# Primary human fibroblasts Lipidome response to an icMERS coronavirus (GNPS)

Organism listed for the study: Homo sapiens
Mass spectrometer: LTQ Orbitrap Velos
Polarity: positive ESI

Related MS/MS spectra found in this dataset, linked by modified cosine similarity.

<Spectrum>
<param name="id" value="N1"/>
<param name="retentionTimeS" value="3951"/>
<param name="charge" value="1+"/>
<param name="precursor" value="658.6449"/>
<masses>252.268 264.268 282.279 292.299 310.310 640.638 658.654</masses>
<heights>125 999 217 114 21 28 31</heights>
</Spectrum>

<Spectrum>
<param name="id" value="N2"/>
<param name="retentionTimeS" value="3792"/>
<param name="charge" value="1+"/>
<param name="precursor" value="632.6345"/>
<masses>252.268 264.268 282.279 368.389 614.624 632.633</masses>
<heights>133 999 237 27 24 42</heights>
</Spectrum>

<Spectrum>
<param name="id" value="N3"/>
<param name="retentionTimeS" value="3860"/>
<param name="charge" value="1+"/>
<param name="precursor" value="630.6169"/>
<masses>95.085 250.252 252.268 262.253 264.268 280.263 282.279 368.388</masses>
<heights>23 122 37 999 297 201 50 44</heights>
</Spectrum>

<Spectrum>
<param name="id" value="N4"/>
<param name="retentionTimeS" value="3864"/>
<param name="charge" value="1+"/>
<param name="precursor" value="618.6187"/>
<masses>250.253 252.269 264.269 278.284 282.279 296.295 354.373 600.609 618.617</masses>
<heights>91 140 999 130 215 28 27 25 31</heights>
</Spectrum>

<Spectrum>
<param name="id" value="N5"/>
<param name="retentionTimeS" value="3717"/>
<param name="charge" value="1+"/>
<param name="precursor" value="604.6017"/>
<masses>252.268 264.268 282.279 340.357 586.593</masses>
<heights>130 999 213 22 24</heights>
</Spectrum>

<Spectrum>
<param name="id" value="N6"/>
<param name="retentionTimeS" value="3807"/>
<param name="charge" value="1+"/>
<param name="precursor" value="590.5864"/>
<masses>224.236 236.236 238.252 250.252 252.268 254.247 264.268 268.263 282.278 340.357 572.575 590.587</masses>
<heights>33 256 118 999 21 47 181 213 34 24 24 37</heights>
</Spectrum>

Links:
N2 - N5: 28.033 (+C2H4)
N5 - N6: 14.015 (+CH2)
N1 - N2: 26.010 (+C2H2)
N2 - N4: 14.016 (+CH2)
N2 - N3: 2.018 (+H2)

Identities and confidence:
N5: Head-group and chain ions give ceramide: Cer 18:1;O2/22:0, C40H79NO3, [M+H-H2O]+.
N2: Head-group and chain ions give ceramide: Cer 18:1;O2/24:0, C42H83NO3, [M+H-H2O]+.
N6: Composition C39H76NO2+; not identified further. Likely class: Sphingolipids. Estimated probability 0.99.
N1: Level 3: Cer 18:1;O2/26:1 | C44H85NO3 | [M+H-H2O]+.
N4: ceramide; Cer 18:1;O2/23:0; C41H81NO3; [M+H-H2O]+.
N3: C42H80NO2+; most likely C42H81NO3 as [M+H-H2O]+. No structure assigned. Likely class: Fatty Acyls.
